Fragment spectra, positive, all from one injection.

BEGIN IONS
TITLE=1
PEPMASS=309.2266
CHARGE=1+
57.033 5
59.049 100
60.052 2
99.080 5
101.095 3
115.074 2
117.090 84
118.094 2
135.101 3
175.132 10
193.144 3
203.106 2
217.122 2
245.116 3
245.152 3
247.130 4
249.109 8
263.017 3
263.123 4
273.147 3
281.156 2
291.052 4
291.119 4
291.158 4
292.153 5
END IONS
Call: Ion C15H33O6+, likely [M+H]+ of C15H32O6; structure open. Class: Organooxygen compounds. Eluted at 4.9 min.
Ranked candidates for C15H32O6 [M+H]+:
- PPG (5), CC(O)COC(C)COC(C)COC(C)COC(C)CO, p=30%
- CC(O)COCC(C)OC(C)COCC(C)OC(C)CO, p=4%
- CC(O)COC(C)COCC(C)OCC(C)OCC(C)O, p=4%
- something else, p=62%

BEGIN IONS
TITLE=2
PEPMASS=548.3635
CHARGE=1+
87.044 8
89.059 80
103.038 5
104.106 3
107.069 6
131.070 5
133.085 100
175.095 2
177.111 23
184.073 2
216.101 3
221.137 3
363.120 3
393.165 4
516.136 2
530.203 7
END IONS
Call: Ion C24H54NO12+, likely [M+NH4]+ of C24H50O12; structure open. Class: Organooxygen compounds. Eluted at 3.9 min.
Ranked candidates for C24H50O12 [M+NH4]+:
- CCOCCOCCOCCOCCOCCOCCOCCOCCOCCOCCOCCO (in silico), p=13%
- something else, p=87%

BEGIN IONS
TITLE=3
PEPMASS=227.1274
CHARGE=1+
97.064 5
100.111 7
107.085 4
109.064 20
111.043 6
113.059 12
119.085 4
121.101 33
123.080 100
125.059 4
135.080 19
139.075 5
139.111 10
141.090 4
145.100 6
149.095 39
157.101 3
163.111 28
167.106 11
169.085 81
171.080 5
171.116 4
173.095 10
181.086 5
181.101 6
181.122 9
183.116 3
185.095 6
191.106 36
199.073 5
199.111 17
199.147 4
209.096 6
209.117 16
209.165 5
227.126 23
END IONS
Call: Ion C12H19O4+, likely [M+H]+ of C12H18O4; structure open. Eluted at 4.5 min.

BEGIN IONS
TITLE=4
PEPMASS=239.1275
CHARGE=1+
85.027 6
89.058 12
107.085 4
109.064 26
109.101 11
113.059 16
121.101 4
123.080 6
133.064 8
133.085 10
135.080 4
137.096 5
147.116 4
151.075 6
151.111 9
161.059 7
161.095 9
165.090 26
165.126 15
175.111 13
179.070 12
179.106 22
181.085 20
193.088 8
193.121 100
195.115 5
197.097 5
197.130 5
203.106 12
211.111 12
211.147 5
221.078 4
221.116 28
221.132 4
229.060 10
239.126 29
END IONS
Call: Ion C13H19O4+, likely [M+H]+ of C13H18O4; structure open. Eluted at 5.0 min.

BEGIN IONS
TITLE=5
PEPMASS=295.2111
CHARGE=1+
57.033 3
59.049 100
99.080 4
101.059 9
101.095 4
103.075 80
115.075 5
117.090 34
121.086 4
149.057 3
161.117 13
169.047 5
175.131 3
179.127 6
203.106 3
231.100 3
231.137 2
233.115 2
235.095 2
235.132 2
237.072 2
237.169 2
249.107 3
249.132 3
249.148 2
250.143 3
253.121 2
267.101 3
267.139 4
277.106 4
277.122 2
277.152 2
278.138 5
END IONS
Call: Ion C14H31O6+, likely [M+H]+ of C14H30O6; structure open. Class: Organooxygen compounds. Eluted at 4.4 min.
Ranked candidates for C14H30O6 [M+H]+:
- CC(O)COC(C)COC(C)COC(C)COCCO (in silico), p=11%
- something else, p=89%

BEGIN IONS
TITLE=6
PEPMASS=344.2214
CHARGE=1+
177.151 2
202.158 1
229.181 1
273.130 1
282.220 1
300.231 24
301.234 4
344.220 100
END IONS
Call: Composition C21H30NO3+; not identified further. Class: Pyridines and derivatives. Eluted at 4.4 min.
Ranked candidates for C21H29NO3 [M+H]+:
- CCc1cc(CCC2(C3CCCC3)CC(=O)CC(=O)O2)cc(CC)n1, p=30%
- something else, p=70%

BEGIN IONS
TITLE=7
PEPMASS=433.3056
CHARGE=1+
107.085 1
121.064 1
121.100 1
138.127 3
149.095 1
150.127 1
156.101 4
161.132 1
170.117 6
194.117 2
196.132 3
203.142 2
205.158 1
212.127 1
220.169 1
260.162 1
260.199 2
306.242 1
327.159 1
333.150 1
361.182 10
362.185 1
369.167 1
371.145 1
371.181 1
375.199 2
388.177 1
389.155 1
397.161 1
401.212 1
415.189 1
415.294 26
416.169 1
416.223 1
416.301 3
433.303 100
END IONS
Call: Composition C25H41N2O4+; not identified further. Eluted at 5.0 min.

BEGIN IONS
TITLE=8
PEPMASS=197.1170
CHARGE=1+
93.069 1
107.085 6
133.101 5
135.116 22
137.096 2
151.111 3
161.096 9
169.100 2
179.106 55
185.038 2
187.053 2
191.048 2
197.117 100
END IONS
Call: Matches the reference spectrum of Loliolide. Formula C11H16O3, ion [M+H]+, structure CC1(C)CC(O)CC2(C)OC(=O)C=C12. Class: Organoheterocyclic compounds > Benzofurans. Eluted at 4.3 min.

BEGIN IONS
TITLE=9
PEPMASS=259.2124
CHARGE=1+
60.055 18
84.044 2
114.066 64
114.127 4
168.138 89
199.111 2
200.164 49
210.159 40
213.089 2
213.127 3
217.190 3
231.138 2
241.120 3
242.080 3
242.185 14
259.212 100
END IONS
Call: Ion C12H27N4O2+, likely [M+H]+ of C12H26N4O2; structure open. Class: Carboxylic acids and derivatives. Eluted at 4.4 min.

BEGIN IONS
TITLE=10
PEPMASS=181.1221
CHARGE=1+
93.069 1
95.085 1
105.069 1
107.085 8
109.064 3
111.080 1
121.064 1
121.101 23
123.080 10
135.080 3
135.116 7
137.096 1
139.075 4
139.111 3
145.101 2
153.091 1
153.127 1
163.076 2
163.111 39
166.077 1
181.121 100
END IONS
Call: Composition C11H17O2+; not identified further. Eluted at 5.0 min.

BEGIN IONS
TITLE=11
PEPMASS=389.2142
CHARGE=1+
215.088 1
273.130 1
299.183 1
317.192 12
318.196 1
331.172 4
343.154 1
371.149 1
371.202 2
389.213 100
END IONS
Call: The ion is best explained as C23H33O3S+. Eluted at 5.1 min.

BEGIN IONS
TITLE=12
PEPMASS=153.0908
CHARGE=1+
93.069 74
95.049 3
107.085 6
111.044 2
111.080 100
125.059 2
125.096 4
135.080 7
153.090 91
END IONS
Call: Composition C9H13O2+; not identified further. Eluted at 3.8 min.

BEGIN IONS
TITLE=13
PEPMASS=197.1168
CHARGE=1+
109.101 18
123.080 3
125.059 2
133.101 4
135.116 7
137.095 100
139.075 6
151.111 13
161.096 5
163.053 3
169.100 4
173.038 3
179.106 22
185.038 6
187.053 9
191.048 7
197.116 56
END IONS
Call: Composition C11H17O3+; not identified further. Eluted at 5.0 min.

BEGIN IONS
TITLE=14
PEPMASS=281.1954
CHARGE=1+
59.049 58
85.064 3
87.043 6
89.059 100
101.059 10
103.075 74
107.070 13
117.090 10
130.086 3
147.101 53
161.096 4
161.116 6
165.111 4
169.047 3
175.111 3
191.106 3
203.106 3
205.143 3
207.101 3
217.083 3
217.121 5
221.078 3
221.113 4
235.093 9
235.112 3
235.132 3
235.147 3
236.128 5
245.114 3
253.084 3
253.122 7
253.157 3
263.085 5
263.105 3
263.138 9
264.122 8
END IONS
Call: Ion C13H29O6+, likely [M+H]+ of C13H28O6; structure open. Class: Organooxygen compounds. Eluted at 3.8 min.

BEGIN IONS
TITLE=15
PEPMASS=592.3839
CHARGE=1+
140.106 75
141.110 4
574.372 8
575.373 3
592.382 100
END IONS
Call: Composition C33H54NO8+; not identified further. Eluted at 5.2 min.

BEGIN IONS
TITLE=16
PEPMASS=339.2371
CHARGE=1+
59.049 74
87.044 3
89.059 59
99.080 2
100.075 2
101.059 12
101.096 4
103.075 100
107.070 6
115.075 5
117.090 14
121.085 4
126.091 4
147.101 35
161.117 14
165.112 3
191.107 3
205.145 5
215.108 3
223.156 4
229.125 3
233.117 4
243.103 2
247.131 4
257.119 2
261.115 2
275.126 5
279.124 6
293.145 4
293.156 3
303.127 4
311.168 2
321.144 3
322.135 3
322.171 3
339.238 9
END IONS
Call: Ion C16H35O7+, likely [M+H]+ of C16H34O7; structure open. Class: Organooxygen compounds. Eluted at 4.5 min.

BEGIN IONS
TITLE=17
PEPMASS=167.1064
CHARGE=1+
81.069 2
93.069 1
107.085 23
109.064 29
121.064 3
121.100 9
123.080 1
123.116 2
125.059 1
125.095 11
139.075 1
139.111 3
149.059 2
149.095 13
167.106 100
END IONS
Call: Composition C10H15O2+; not identified further. Eluted at 4.2 min.

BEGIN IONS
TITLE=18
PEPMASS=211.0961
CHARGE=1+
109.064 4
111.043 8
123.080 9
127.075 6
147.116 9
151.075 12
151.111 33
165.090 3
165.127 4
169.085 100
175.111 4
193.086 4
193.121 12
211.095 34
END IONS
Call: Ion C11H15O4+, likely [M+H]+ of C11H14O4; structure open. Eluted at 4.1 min.

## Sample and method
Source given for the study: environmental samples
MS platform: LTQ Orbitrap Elite
Material: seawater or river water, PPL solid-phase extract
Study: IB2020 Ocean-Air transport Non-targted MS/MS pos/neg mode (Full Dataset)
